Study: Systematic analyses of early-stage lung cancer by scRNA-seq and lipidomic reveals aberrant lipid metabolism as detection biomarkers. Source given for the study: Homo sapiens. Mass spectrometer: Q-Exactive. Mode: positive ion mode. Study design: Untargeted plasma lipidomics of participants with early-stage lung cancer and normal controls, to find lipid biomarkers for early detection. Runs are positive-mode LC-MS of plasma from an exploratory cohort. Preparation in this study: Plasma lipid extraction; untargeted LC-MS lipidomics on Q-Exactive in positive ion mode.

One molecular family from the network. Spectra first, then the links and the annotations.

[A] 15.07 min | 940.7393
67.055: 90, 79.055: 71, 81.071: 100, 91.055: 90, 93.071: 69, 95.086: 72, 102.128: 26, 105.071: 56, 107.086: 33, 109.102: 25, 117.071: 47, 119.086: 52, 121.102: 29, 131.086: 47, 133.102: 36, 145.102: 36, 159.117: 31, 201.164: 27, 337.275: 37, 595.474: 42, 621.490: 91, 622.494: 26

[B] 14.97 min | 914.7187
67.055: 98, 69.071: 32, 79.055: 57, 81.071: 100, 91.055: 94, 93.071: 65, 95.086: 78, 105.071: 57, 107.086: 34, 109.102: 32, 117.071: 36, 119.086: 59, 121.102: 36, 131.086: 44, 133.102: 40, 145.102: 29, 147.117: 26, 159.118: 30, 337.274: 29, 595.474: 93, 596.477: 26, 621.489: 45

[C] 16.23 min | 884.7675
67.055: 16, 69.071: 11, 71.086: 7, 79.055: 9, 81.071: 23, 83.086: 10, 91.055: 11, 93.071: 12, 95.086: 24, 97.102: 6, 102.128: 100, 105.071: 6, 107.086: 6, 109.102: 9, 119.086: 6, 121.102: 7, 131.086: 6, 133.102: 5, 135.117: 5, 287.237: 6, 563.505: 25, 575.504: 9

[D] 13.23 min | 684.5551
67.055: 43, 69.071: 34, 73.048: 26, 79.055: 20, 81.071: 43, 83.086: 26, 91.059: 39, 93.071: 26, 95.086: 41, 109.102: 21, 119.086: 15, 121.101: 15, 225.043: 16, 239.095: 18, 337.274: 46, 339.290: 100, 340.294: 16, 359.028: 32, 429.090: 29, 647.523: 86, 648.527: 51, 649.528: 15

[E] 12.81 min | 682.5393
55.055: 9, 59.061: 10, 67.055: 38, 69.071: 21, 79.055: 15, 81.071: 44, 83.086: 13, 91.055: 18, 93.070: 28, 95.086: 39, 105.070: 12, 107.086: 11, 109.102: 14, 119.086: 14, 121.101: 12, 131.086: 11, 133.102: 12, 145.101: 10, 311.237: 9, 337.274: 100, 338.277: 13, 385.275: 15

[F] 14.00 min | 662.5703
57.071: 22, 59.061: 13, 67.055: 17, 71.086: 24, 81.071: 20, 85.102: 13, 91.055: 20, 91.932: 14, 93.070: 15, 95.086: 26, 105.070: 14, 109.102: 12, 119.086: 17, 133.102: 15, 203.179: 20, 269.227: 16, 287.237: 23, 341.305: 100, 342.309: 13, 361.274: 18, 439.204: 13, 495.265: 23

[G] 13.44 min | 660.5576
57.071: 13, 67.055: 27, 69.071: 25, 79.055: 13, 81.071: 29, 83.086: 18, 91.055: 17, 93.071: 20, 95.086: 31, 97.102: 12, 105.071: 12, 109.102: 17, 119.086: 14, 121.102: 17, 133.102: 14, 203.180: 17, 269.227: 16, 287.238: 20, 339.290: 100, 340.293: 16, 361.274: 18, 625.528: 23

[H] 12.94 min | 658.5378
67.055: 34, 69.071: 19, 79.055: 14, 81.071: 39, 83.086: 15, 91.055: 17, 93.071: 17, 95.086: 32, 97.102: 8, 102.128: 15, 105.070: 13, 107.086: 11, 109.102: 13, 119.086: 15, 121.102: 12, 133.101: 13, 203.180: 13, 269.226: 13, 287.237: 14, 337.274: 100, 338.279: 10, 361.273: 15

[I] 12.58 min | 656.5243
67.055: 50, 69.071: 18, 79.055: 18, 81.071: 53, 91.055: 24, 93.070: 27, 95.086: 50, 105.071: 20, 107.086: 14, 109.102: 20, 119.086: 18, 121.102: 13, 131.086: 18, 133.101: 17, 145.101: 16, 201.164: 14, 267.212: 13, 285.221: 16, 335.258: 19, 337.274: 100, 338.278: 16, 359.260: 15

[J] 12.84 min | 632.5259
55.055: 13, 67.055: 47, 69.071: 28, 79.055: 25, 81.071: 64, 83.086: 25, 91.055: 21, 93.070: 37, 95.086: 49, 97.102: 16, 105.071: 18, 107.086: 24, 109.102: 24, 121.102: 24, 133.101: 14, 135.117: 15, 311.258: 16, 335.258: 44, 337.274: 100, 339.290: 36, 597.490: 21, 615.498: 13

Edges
E = I +C2H2 (26.015)
E = H +C2 (24.001)
D = E +H2 (2.016)
B = I +C18H26O (258.194)
H = J +C2H2 (26.012)
G = H +H2 (2.020)
F = H +H4 (4.032)
C = H +C15H30O (226.230)
A = B +C2H2 (26.021)

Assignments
E: Level 3: DG 18:2_22:6 | C43H68O5 | [M+NH4]+.
I: Likely formula C41H66O5 ([M+NH4]+, ion C41H70NO5+). Class: Glycerolipids.
H: The ion is C41H72NO5+. Class: Glycerolipids. (p = 1.00)
D: Fragments are those of a diacylglycerol. Mass fits DG 40:7, C43H70O5, as [M+NH4]+.
B: The ion is C59H96NO6+. Class: Glycerolipids. (p = 1.00)
J: diacylglycerol; DG 36:5; C39H66O5; [M+NH4]+.
G: Level 3: DG 18:1_20:4 | C41H70O5 | [M+NH4]+.
F: Best ion formula, uncertain: C41H76NO5+.
C: The ion is C56H102NO6+. Class: Glycerolipids.
A: The ion is C61H98NO6+. Class: Glycerolipids. (p = 1.00)
